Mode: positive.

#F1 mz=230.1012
67.0542 <72> C5H7+ (loss of C5H9NO5) | 109.1010 <100> C8H13+ (loss of C2H3NO5) | 125.0595 <85> C7H9O2+ (loss of C3H7NO3) | 153.0540 <63> C8H9O3+ (loss of C2H7NO2) | 167.0699 <56> C9H11O3+ (loss of CH5NO2) | 170.1166 <56> | 183.0650 <77> C9H11O4+ (loss of CH5NO) | 184.0421 <69> | 195.0650 <50> C10H11O4+ (loss of H2O + NH3) | 213.0744 <54> C10H13O5+ (loss of NH3)
Composition C10H16NO5+; not identified further. Estimated probability 0.98. RT 2.3 min.

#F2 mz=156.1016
58.0653 <52> | 67.0542 <23> C5H7+ (loss of C3H7NO2) | 81.0697 <54> C6H9+ (loss of C2H5NO2) | 86.0962 <100> | 95.0489 <33> C6H7O+ (loss of C2H7NO) | 109.0645 <44> C7H9O+ (loss of CH5NO) | 111.0438 <22> C6H7O2+ (loss of C2H7N) | 128.1067 <51> | 137.0594 <57> | 156.1010 <29> C8H14NO2+ (precursor)
Composition C8H14NO2+; not identified further. Estimated probability 1.00. RT 2.3 min.

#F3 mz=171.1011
72.0442 <34> | 89.0707 <58> | 107.0852 <31> C8H11+ (loss of CH2O2 + H2O) | 111.0438 <44> C6H7O2+ (loss of C3H8O) | 125.0593 <100> C7H9O2+ (loss of C2H6O) | 130.9660 <27> | 148.0179 <27> | 148.9766 <77> | 153.0542 <35> | 153.0906 <25> C9H13O2+ (loss of H2O)
C9H15O3+; most likely C9H14O3 as [M+H]+. No structure assigned. Estimated probability 0.93. RT 2.4 min.

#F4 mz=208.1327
70.0650 <5> C4H8N+ (loss of C8H10O2) | 84.9595 <13> | 95.0853 <13> C7H11+ (loss of C5H7NO2) | 120.0804 <4> C8H10N+ (loss of C4H8O2) | 123.0801 <6> C8H11O+ (loss of C4H7NO) | 143.9965 <9> | 149.0229 <4> | 165.0906 <48> C10H13O2+ (loss of C2H5N) | 181.1331 <5> | 208.1326 <100> C12H18NO2+ (precursor)
Composition C12H18NO2+; not identified further. Estimated probability 0.98. RT 2.4 min.

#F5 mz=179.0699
95.0489 <89> C6H7O+ (loss of C4H4O2) | 105.0696 <52> C8H9+ (loss of C2H2O3) | 119.0488 <29> C8H7O+ (loss of C2H4O2) | 133.0644 <57> C9H9O+ (loss of CH2O2) | 135.0436 <11> C8H7O2+ (loss of C2H4O) | 137.0594 <19> C8H9O2+ (loss of C2H2O) | 145.0329 <11> | 151.0749 <17> C9H11O2+ (loss of CO) | 161.0592 <100> C10H9O2+ (loss of H2O) | 179.0697 <94> C10H11O3+ (precursor)
Composition C10H11O3+; not identified further. Estimated probability 1.00. RT 2.4 min.

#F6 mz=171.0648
72.0442 <21> | 89.0707 <34> | 97.0646 <18> C6H9O+ (loss of C2H2O3) | 107.0852 <21> | 111.0438 <36> C6H7O2+ (loss of C2H4O2) | 125.0593 <100> C7H9O2+ (loss of CH2O2) | 148.9766 <48> | 153.0542 <29> C8H9O3+ (loss of H2O) | 153.0905 <19> | 171.0654 <35> C8H11O4+ (precursor)
C8H11O4+; most likely C8H10O4 as [M+H]+. No structure assigned. Estimated probability 0.97. RT 2.4 min.
Ranked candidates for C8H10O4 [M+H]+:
- Penicillic acid, C=C(C)C(=O)C(=CC(=O)O)OC 0.15
- 5-hydroxy-4-methoxy-5-prop-1-en-2-ylfuran-2-one, C=C(C)C1(O)OC(=O)C=C1OC 0.06
- other 0.79

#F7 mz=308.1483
82.0649 <12> C5H8N+ | 125.0594 <7> C7H9O2+ (loss of C9H13NO3) | 128.0702 <100> C6H10NO2+ (loss of C10H12O3) | 139.0750 <3> | 181.0854 <4> C10H13O3+ (loss of C6H9NO2) | 308.1483 <8> C16H22NO5+ (precursor)
Composition C16H22NO5+; not identified further. Estimated probability 0.99. RT 2.4 min.

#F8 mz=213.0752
57.0336 <11> C3H5O+ (loss of C7H8O4) | 57.0700 <27> C4H9+ (loss of C6H4O5) | 93.0696 <12> C7H9+ (loss of C3H4O5) | 99.0074 <21> C4H3O3+ (loss of C6H10O2) | 121.0645 <11> C8H9O+ (loss of C2H4O4) | 139.0386 <100> C7H7O3+ (loss of C3H6O2) | 149.0593 <25> C9H9O2+ (loss of CH2O2 + H2O) | 170.0806 <10> | 172.0963 <31> | 178.0619 <29> C10H10O3+•
Composition C10H13O5+; not identified further. Estimated probability 1.00. RT 2.4 min.

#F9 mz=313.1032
108.0552 <8> C5H6N3+ | 120.0440 <27> C7H6NO+ (loss of C7H7N5O2) | 176.0561 <71> C7H6N5O+ (*Cc1cnc2[nH]c(N)nc(=O)c2n1) | 177.0631 <4> | 194.0666 <7> C7H8N5O2+ (loss of C7H5NO) | 269.1137 <11> C13H13N6O+ (loss of CO2) | 295.0927 <41> C14H11N6O2+ (loss of H2O) | 296.0966 <3> | 313.1032 <100> C14H13N6O3+ (precursor)
C14H12N6O3, seen as [M+H]+. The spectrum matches Pteroic acid, Nc1nc(=O)c2nc(CNc3ccc(C(=O)O)cc3)cnc2[nH]1 (MSI level 2). Compound class: Organoheterocyclic compounds / Pteridines and derivatives. RT 2.4 min.

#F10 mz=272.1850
58.0653 <98> C3H8N+ | 81.0697 <7> C6H9+ (loss of C8H17NO4) | 84.0806 <7> C5H10N+ (loss of C9H16O4) | 115.0386 <6> C5H7O3+ (loss of C9H19NO) | 123.1165 <28> C9H15+ (loss of C5H11NO4) | 140.1430 <10> C9H18N+ (loss of C5H8O4) | 272.1849 <100> C14H26NO4+ (precursor)
C14H26NO4+; most likely C14H25NO4 as [M+H]+. No structure assigned. Likely class: Fatty Acyls. Estimated probability 0.97. RT 2.4 min.
Ranked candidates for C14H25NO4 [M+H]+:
- COC(=O)CCC(=O)OC1CC(C)(C)NC(C)(C)C1 0.25
- CC1(C)CC(OC(=O)CCCC(=O)O)CC(C)(C)N1 0.23
- CC(CC(=O)OC1CC(C)(C)NC(C)(C)C1)C(=O)O 0.04
- other 0.48

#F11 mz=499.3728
81.0695 <4> | 84.0806 <7> C5H10N+ | 102.0911 <72> C5H12NO+ | 116.1066 <100> C6H14NO+ | 123.1165 <16> C9H15+ | 142.1223 <5> C8H16NO+ | 184.1691 <6> C11H22NO+ | 302.1941 <7> | 316.2102 <4> | 499.3723 <63> C27H51N2O6+ (precursor)
C27H51N2O6+; most likely C27H50N2O6 as [M+H]+. No structure assigned. Estimated probability 0.97. RT 2.5 min.

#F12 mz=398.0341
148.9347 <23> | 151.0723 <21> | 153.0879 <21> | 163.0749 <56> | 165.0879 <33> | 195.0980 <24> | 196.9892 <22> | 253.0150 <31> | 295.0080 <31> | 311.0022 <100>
Not annotated. RT 2.5 min.

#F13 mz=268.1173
76.0755 <16> C3H10NO+ (loss of C10H8O4) | 133.0280 <10> C8H5O2+ (loss of C5H13NO3) | 136.0616 <8> | 137.0594 <32> C8H9O2+ (loss of C5H9NO3) | 161.0229 <30> | 191.0683 <8> | 193.0491 <100> C10H9O4+ (loss of C3H9NO) | 209.0796 <9> C11H13O4+ (loss of C2H5NO) | 251.0904 <9> C13H15O5+ (loss of NH3) | 268.1169 <15> C13H18NO5+ (precursor)
Ion formula probably C13H18NO5+. Estimated probability 0.63. RT 2.5 min.

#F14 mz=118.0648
53.0388 <12> C4H5+ (loss of C4H3N) | 58.0653 <4> | 60.0445 <4> | 65.0386 <4> C5H5+ (loss of C3H3N) | 72.0807 <12> | 91.0540 <100> C7H7+ (loss of HCN) | 95.0489 <27> | 105.0446 <4> | 115.0538 <4> | 118.0648 <83> C8H8N+ (precursor)
Composition C8H8N+; not identified further. Estimated probability 1.00. RT 2.5 min.

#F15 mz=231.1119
88.0743 <16> | 116.0491 <6> C8H6N+ (loss of C5H9NO2) | 130.0650 <6> C9H8N+ (loss of C4H7NO2) | 147.0912 <13> C9H11N2+ (loss of C4H4O2) | 148.0752 <13> C9H10NO+ (loss of C4H5NO) | 189.1017 <100> C11H13N2O+ (loss of C2H2O) | 190.0491 <14> | 190.0858 <6> C11H12NO2+ (loss of C2H3N) | 190.1051 <7> | 231.1131 <42> C13H15N2O2+ (precursor)
C13H15N2O2+; most likely C13H14N2O2 as [M+H]+. No structure assigned. Estimated probability 0.92. RT 2.5 min.

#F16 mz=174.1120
86.0962 <100> C5H12N+ (loss of C3H4O3) | 87.0995 <4> | 108.0328 <3> | 109.1009 <4> | 128.1066 <27> C7H14NO+ (loss of CH2O2) | 130.0275 <5> | 132.1015 <32> C6H14NO2+ (loss of C2H2O) | 134.0597 <9> | 139.0324 <3> | 146.0596 <12>
[M+H]+ of N-acetyl-l-leucine (C8H15NO3); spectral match. CC(=O)NC(CC(C)C)C(=O)O Stereochemistry is not determined. Class: Organic acids and derivatives / Carboxylic acids and derivatives. RT 2.5 min.

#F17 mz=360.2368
81.0697 <10> C6H9+ | 102.0911 <30> C5H12NO+ | 106.0859 <12> C4H12NO2+ | 123.1164 <31> C9H15+ | 146.1171 <100> C7H16NO2+ | 159.0647 <16> C7H11O4+ | 181.0853 <23> C10H13O3+ (loss of C8H21NO3) | 220.1173 <24> C9H18NO5+ (loss of C9H16O) | 260.1486 <51> C12H22NO5+ (loss of C6H12O) | 360.2367 <93> C18H34NO6+ (precursor)
C18H34NO6+; most likely C18H33NO6 as [M+H]+. No structure assigned. Likely class: Fatty Acyls. Estimated probability 0.98. RT 2.6 min.
Ranked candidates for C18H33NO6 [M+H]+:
- COC(=O)CCC(=O)OCCOCCN1C(C)(C)CC(O)CC1(C)C (in silico) 0.13
- COC(=O)CCC(=O)OC1CC(C)(C)N(OCC(C)(C)O)C(C)(C)C1 0.07
- other 0.80

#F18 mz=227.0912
125.0594 <39> C7H9O2+ (loss of C4H6O3) | 139.0750 <8> C8H11O2+ (loss of C3H4O3) | 149.0592 <12> C9H9O2+ (loss of C2H6O3) | 151.0744 <17> C9H11O2+ (loss of C2H4O3) | 153.0542 <100> C8H9O3+ (loss of C3H6O2) | 165.0880 <13> | 167.0698 <47> C9H11O3+ (loss of C2H4O2) | 177.0541 <10> C10H9O3+ (loss of CH6O2) | 195.0647 <62> C10H11O4+ (loss of CH4O) | 227.0927 <12> C11H15O5+ (precursor)
Composition C11H15O5+; not identified further. Estimated probability 1.00. RT 2.6 min.

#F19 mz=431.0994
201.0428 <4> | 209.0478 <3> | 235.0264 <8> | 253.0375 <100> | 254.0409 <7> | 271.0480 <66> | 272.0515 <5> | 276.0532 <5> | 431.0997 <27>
No annotation. RT 2.6 min.

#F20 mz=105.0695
53.0388 <3> C4H5+ (loss of C4H4) | 58.0652 <2> | 65.0386 <4> C5H5+ (loss of C3H4) | 77.0384 <1> | 79.0540 <18> C6H7+ (loss of C2H2) | 80.0573 <1> | 88.0754 <1> | 95.0489 <8> | 103.0540 <13> | 105.0696 <100> C8H9+ (precursor)
Composition C8H9+; not identified further. Estimated probability 1.00. RT 2.6 min.

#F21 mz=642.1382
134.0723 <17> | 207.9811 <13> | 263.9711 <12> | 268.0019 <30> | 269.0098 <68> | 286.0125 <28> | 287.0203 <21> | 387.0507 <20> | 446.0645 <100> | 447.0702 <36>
Unassigned. RT 2.7 min.

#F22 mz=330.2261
76.0755 <10> C3H10NO+ | 81.0697 <7> C6H9+ | 84.0806 <4> C5H10N+ | 115.0387 <5> C5H7O3+ | 116.1067 <100> C6H14NO+ | 117.1101 <4> | 123.1165 <27> C9H15+ | 142.1223 <4> C8H16NO+ (loss of C9H16O4) | 330.2264 <49> C17H32NO5+ (precursor)
C17H32NO5+; most likely C17H31NO5 as [M+H]+. No structure assigned. Likely class: Fatty Acyls. Estimated probability 0.97. RT 2.7 min.
Ranked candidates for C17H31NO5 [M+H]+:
- COCCN1C(C)(C)CC(OC(=O)CCCC(=O)O)CC1(C)C (in silico) 0.09
- COCCN1C(C)(C)CC(OC(=O)CCC(=O)OC)CC1(C)C (in silico) 0.06
- other 0.85

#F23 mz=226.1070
80.0493 <14> C5H6N+ (loss of C6H10O4) | 101.0595 <27> C5H9O2+ (loss of C6H7NO2) | 108.0441 <35> C6H6NO+ (loss of C5H10O3) | 120.0805 <10> C8H10N+ (loss of C3H6O4) | 122.0597 <11> C7H8NO+ (loss of C4H8O3) | 150.0909 <22> C9H12NO+ (loss of C2H4O3) | 162.0909 <11> C10H12NO+ (loss of CH2O2 + H2O) | 167.0699 <10> C9H11O3+ (loss of C2H5NO) | 180.1014 <100> C10H14NO2+ (loss of CH2O2) | 208.0963 <45> C11H14NO3+ (loss of H2O)
C11H16NO4+; most likely C11H15NO4 as [M+H]+. No structure assigned. Estimated probability 0.99. RT 2.8 min.
Ranked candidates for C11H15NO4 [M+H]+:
- 5-[2-formyl-5-(hydroxymethyl)pyrrol-1-yl]pentanoic acid, O=Cc1ccc(CO)n1CCCCC(=O)O (in silico) 0.11
- other 0.89

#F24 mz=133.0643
55.0181 <4> C3H3O+ (loss of C6H6) | 79.0541 <14> C6H7+ (loss of C3H2O) | 86.0962 <3> | 91.0540 <3> C7H7+ (loss of C2H2O) | 103.0540 <5> C8H7+ (loss of CH2O) | 105.0697 <64> C8H9+ (loss of CO) | 106.0648 <7> | 106.0730 <4> | 115.0540 <2> | 133.0646 <100> C9H9O+ (precursor)
Composition C9H9O+; not identified further. Estimated probability 1.00. RT 2.8 min.

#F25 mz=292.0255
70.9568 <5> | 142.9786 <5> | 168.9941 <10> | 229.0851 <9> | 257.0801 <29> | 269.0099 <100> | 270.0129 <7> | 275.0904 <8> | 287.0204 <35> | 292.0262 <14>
No annotation. RT 2.8 min.

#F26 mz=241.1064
93.0697 <32> C7H9+ (loss of C5H8O5) | 117.0695 <19> C9H9+ (loss of C3H8O5) | 119.0853 <20> C9H11+ (loss of C3H6O5) | 121.0645 <80> C8H9O+ (loss of C4H8O4) | 123.0437 <75> C7H7O2+ (loss of C5H10O3) | 135.0801 <50> C9H11O+ (loss of C3H6O4) | 163.0748 <100> C10H11O2+ (loss of C2H6O3) | 181.0854 <86> C10H13O3+ (loss of C2H4O2) | 199.0970 <31> C10H15O4+ (loss of C2H2O) | 241.1068 <24> C12H17O5+ (precursor)
C12H17O5+; most likely C12H16O5 as [M+H]+. No structure assigned. Estimated probability 0.97. RT 2.8 min.

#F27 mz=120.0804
53.0388 <1> C4H5+ (loss of C4H5N) | 65.0385 <3> C5H5+ (loss of C3H5N) | 79.0540 <2> C6H7+ (loss of C2H3N) | 91.0540 <12> C7H7+ (loss of CH3N) | 92.0492 <10> C6H6N+ (loss of C2H4) | 93.0696 <16> C7H9+ (loss of HCN) | 95.0489 <3> | 103.0539 <23> C8H7+ (loss of NH3) | 104.0573 <1> | 120.0805 <100> C8H10N+ (precursor)
Composition C8H10N+; not identified further. Estimated probability 1.00. RT 2.8 min.

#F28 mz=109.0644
53.0388 <13> C4H5+ (loss of C3H4O) | 67.0542 <50> C5H7+ (loss of C2H2O) | 79.0540 <31> C6H7+ (loss of CH2O) | 80.0493 <7> | 81.0334 <8> C5H5O+ (loss of C2H4) | 81.0697 <69> C6H9+ (loss of CO) | 87.0038 <14> | 91.0539 <10> C7H7+ (loss of H2O) | 92.0492 <16> | 109.0645 <100> C7H9O+ (precursor)
Composition C7H9O+; not identified further. Estimated probability 1.00. RT 2.9 min.

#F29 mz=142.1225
55.0544 <8> C4H7+ (loss of C4H9NO) | 60.0445 <100> C2H6NO+ (loss of C6H10) | 83.0853 <30> C6H11+ (loss of C2H5NO) | 142.1223 <75> C8H16NO+ (precursor)
C8H16NO+; most likely C8H15NO as [M+H]+. No structure assigned. Estimated probability 0.93. RT 2.9 min.
Ranked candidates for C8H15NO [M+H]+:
- N-Cyclohexylacetamide, CC(=O)NC1CCCCC1 0.47
- other 0.53

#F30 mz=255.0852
79.0540 <15> C6H7+ (loss of C6H8O6) | 95.0489 <10> C6H7O+ (loss of C6H8O5) | 107.0489 <40> C7H7O+ (loss of C5H8O5) | 121.0645 <11> C8H9O+ (loss of C4H6O5) | 131.0488 <55> C9H7O+ (loss of C3H8O5) | 133.0644 <12> C9H9O+ (loss of C3H6O5) | 135.0437 <18> C8H7O2+ (loss of C4H8O4) | 149.0593 <100> C9H9O2+ (loss of C3H6O4) | 177.0542 <20> C10H9O3+ (loss of C2H6O3) | 195.0647 <82> C10H11O4+ (loss of C2H4O2)
C12H15O6+; most likely C12H14O6 as [M+H]+. No structure assigned. Estimated probability 0.92. RT 2.9 min.

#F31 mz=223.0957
117.0695 <7> C9H9+ (loss of C3H6O4) | 123.0437 <9> C7H7O2+ (loss of C5H8O2) | 135.0803 <10> C9H11O+ (loss of C3H4O3) | 145.0757 <5> | 152.0701 <15> | 163.0747 <18> C10H11O2+ (loss of C2H4O2) | 163.0865 <8> | 181.0853 <12> C10H13O3+ (loss of C2H2O) | 183.1011 <100> | 223.0933 <9> C12H15O4+ (precursor)
C12H15O4+; most likely C12H14O4 as [M+H]+. No structure assigned. Estimated probability 0.85. RT 3.0 min.

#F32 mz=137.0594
67.0542 <7> C5H7+ (loss of C3H2O2) | 79.0541 <10> C6H7+ (loss of C2H2O2) | 81.0697 <24> C6H9+ (loss of C2O2) | 91.0540 <9> C7H7+ (loss of CH2O2) | 95.0489 <8> C6H7O+ (loss of C2H2O) | 109.0645 <23> C7H9O+ (loss of CO) | 119.0489 <9> C8H7O+ (loss of H2O) | 120.0441 <10> | 127.0386 <8> | 137.0594 <100> C8H9O2+ (precursor)
Composition C8H9O2+; not identified further. Estimated probability 1.00. RT 3.0 min.

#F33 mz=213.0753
57.0700 <48> C4H9+ (loss of C6H4O5) | 99.0074 <17> C4H3O3+ (loss of C6H10O2) | 125.0593 <18> C7H9O2+ (loss of C3H4O3) | 139.0386 <100> C7H7O3+ (loss of C3H6O2) | 149.0593 <33> C9H9O2+ (loss of CH2O2 + H2O) | 151.0728 <34> | 153.0542 <35> C8H9O3+ (loss of C2H4O2) | 170.0806 <20> | 172.0963 <67> | 178.0620 <29> C10H10O3+•
Composition C10H13O5+; not identified further. Estimated probability 1.00. RT 3.1 min.

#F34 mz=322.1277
93.0697 <29> C7H9+ | 97.0646 <31> C6H9O+ | 120.0441 <32> | 121.0645 <26> C8H9O+ | 139.0744 <72> C8H11O2+ (loss of C8H9NO4) | 142.0430 <40> | 149.0593 <24> C9H9O2+ (loss of C7H11NO4) | 167.0698 <100> C9H11O3+ (loss of C7H9NO3) | 185.0804 <76> C9H13O4+ (loss of C7H7NO2) | 305.1009 <26> C16H17O6+ (loss of NH3)
Composition C16H20NO6+; not identified further. Estimated probability 0.98. RT 3.1 min.

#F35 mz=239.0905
81.0697 <8> C6H9+ (loss of C6H6O5) | 109.0645 <10> C7H9O+ (loss of C5H6O4) | 133.0645 <6> C9H9O+ (loss of C3H6O4) | 137.0594 <44> C8H9O2+ (loss of C4H6O3) | 179.0698 <47> C10H11O3+ (loss of C2H4O2) | 197.0803 <100> C10H13O4+ (loss of C2H2O) | 198.0840 <17> | 198.1118 <48> | 221.0796 <9> C12H13O4+ (loss of H2O) | 239.0930 <20> C12H15O5+ (precursor)
C12H15O5+; most likely C12H14O5 as [M+H]+. No structure assigned. Estimated probability 0.95. RT 3.1 min.

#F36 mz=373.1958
84.0805 <19> C5H10N+ | 116.1067 <42> C6H14NO+ | 159.0648 <19> C7H11O4+ | 218.1381 <45> C10H20NO4+ (loss of C7H9NO3) | 225.1590 <38> C12H21N2O2+ (loss of C5H8O5) | 246.1332 <26> C11H20NO5+ (loss of C6H9NO2) | 253.1540 <38> C13H21N2O3+ (loss of C4H8O4) | 296.1270 <20> | 345.2008 <35> C16H29N2O6+ (loss of CO) | 373.1959 <100> C17H29N2O7+ (precursor)
C17H29N2O7+; most likely C17H28N2O7 as [M+H]+. No structure assigned. Estimated probability 0.82. RT 3.1 min.

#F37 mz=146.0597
91.0540 <4> | 118.0648 <100> C8H8N+ (loss of CO) | 119.0682 <6> | 146.0596 <52> C9H8NO+ (precursor)
Composition C9H8NO+; not identified further. Estimated probability 1.00. RT 3.1 min.

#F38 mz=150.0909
80.0493 <4> C5H6N+ (loss of C4H6O) | 95.0853 <3> C7H11+ (loss of C2HNO) | 105.0696 <8> C8H9+ (loss of CH3NO) | 106.0649 <19> C7H8N+ (loss of C2H4O) | 109.0645 <3> C7H9O+ (loss of C2H3N) | 122.0961 <8> C8H12N+ (loss of CO) | 123.0801 <4> C8H11O+ (loss of HCN) | 132.0804 <3> C9H10N+ (loss of H2O) | 133.0644 <3> C9H9O+ (loss of NH3) | 150.0909 <100> C9H12NO+ (precursor)
Composition C9H12NO+; not identified further. Estimated probability 0.99. RT 3.1 min.

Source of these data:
Source: Alternaria
Instrument: Q Exactive
Extract: ethyl acetate
Material: fungal culture extract
Time: 3 weeks
Method: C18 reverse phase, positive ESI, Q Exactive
Study: Chemical and Genetic Fungal Diversity
Accession: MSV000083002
